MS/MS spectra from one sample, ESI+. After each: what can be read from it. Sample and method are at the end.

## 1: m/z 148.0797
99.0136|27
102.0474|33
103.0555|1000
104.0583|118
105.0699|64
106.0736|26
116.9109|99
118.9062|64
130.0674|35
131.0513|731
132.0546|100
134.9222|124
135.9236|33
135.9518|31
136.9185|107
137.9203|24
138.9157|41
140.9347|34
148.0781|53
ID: Ion formula C9H10NO+; adduct and structure open. RT = 206 s.
Peaks:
- m/z 103.0555 C8H7+ loss of CH3NO
- m/z 105.0699 C8H9+ loss of HNCO
- m/z 131.0513 C9H7O+ loss of NH3
- m/z 148.0781 C9H10NO+ precursor

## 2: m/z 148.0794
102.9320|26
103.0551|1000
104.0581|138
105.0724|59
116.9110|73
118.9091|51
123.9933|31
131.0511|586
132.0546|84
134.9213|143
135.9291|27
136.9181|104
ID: Ion formula C9H10NO+; adduct and structure open. RT = 216 s.
Peaks:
- m/z 103.0551 C8H7+ loss of CH3NO
- m/z 105.0724 C8H9+ loss of HNCO
- m/z 131.0511 C9H7O+ loss of NH3

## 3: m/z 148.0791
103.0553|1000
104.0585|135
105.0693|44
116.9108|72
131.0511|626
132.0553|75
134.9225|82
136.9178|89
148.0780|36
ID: Ion formula C9H10NO+; adduct and structure open. RT = 247 s.
Peaks:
- m/z 103.0553 C8H7+ loss of CH3NO
- m/z 105.0693 C8H9+ loss of HNCO
- m/z 131.0511 C9H7O+ loss of NH3
- m/z 148.0780 C9H10NO+ precursor

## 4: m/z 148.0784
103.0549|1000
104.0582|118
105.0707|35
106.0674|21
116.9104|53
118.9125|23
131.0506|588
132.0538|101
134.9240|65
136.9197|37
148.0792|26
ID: Ion formula C9H10NO+; adduct and structure open. Class: Cinnamic acids and derivatives. RT = 276 s.
Peaks:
- m/z 103.0549 C8H7+ loss of CH3NO
- m/z 131.0506 C9H7O+ loss of NH3

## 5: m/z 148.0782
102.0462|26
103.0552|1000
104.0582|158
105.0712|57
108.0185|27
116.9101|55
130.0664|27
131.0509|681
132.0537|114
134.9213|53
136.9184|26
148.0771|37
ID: Ion formula C9H10NO+; adduct and structure open. Class: Cinnamic acids and derivatives. RT = 283 s.
Peaks:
- m/z 103.0552 C8H7+ loss of CH3NO
- m/z 105.0712 C8H9+ loss of HNCO
- m/z 131.0509 C9H7O+ loss of NH3
- m/z 148.0771 C9H10NO+ precursor

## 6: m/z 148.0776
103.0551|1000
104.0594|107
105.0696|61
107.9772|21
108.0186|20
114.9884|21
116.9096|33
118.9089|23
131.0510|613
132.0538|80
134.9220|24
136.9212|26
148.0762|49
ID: Ion formula C9H10NO+; adduct and structure open. Class: Cinnamic acids and derivatives. RT = 291 s.
Peaks:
- m/z 103.0551 C8H7+ loss of CH3NO
- m/z 105.0696 C8H9+ loss of HNCO
- m/z 131.0510 C9H7O+ loss of NH3
- m/z 148.0762 C9H10NO+ precursor

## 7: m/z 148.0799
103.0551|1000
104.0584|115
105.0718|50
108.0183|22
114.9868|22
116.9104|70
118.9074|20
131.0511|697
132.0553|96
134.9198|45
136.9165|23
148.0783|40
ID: No confident match or formula. RT = 295 s

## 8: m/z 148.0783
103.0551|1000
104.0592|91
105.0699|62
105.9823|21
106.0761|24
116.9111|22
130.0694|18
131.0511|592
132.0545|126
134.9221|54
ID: Ion formula C9H10NO+; adduct and structure open. Class: Cinnamic acids and derivatives. RT = 307 s.
Peaks:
- m/z 103.0551 C8H7+ loss of CH3NO
- m/z 105.0699 C8H9+ loss of HNCO
- m/z 131.0511 C9H7O+ loss of NH3

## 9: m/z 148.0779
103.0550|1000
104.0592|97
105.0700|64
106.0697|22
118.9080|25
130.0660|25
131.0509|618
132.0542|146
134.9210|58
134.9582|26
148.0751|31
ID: Ion formula C9H10NO+; adduct and structure open. Class: Cinnamic acids and derivatives. RT = 314 s.
Peaks:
- m/z 103.0550 C8H7+ loss of CH3NO
- m/z 105.0700 C8H9+ loss of HNCO
- m/z 131.0509 C9H7O+ loss of NH3

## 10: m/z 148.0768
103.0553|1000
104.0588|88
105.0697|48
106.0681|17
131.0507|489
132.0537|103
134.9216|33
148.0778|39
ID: Ion formula C9H10NO+; adduct and structure open. Class: Cinnamic acids and derivatives. RT = 320 s.
Peaks:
- m/z 103.0553 C8H7+ loss of CH3NO
- m/z 105.0697 C8H9+ loss of HNCO
- m/z 131.0507 C9H7O+ loss of NH3
- m/z 148.0778 C9H10NO+ precursor

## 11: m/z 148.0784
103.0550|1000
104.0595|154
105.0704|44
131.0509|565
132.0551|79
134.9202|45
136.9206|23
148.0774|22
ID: Ion formula C9H10NO+; adduct and structure open. Class: Cinnamic acids and derivatives. RT = 327 s.
Peaks:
- m/z 103.0550 C8H7+ loss of CH3NO
- m/z 105.0704 C8H9+ loss of HNCO
- m/z 131.0509 C9H7O+ loss of NH3
- m/z 148.0774 C9H10NO+ precursor

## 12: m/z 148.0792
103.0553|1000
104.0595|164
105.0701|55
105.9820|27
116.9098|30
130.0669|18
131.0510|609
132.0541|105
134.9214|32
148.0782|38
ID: Ion formula C9H10NO+; adduct and structure open. RT = 339 s.
Peaks:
- m/z 103.0553 C8H7+ loss of CH3NO
- m/z 105.0701 C8H9+ loss of HNCO
- m/z 131.0510 C9H7O+ loss of NH3
- m/z 148.0782 C9H10NO+ precursor

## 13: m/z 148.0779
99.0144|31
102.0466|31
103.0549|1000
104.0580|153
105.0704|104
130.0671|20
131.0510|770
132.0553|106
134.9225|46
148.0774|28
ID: Ion formula C9H10NO+; adduct and structure open. Class: Cinnamic acids and derivatives. RT = 353 s.
Peaks:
- m/z 103.0549 C8H7+ loss of CH3NO
- m/z 105.0704 C8H9+ loss of HNCO
- m/z 131.0510 C9H7O+ loss of NH3
- m/z 148.0774 C9H10NO+ precursor

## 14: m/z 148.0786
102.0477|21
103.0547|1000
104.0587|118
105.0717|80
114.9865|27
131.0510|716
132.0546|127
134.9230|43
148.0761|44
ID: Ion formula C9H10NO+; adduct and structure open. Class: Cinnamic acids and derivatives. RT = 365 s.
Peaks:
- m/z 103.0547 C8H7+ loss of CH3NO
- m/z 105.0717 C8H9+ loss of HNCO
- m/z 131.0510 C9H7O+ loss of NH3
- m/z 148.0761 C9H10NO+ precursor

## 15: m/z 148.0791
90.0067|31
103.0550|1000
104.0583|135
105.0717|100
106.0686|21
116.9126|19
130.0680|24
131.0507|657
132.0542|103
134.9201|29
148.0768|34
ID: Ion formula C9H10NO+; adduct and structure open. RT = 373 s.
Peaks:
- m/z 103.0550 C8H7+ loss of CH3NO
- m/z 105.0717 C8H9+ loss of HNCO
- m/z 131.0507 C9H7O+ loss of NH3
- m/z 148.0768 C9H10NO+ precursor

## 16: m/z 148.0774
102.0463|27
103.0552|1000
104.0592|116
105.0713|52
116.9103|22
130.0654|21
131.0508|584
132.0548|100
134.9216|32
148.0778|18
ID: Ion formula C9H10NO+; adduct and structure open. Class: Cinnamic acids and derivatives. RT = 378 s.
Peaks:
- m/z 103.0552 C8H7+ loss of CH3NO
- m/z 105.0713 C8H9+ loss of HNCO
- m/z 131.0508 C9H7O+ loss of NH3
- m/z 148.0778 C9H10NO+ precursor

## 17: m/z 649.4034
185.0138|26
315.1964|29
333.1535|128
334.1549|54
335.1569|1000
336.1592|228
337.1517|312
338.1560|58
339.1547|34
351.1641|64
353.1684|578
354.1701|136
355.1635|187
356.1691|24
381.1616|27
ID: No confident match or formula. RT = 1090 s

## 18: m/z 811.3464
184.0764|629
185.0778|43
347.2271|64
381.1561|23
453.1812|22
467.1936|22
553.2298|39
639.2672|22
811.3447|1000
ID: Unassigned. RT = 1095 s

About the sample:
Organism: Desmonostoc sp.
MS platform: impact
Fraction: BA4
Strain: Cc2 (strain 142)
Title: Fractionation of strain 142 and 5
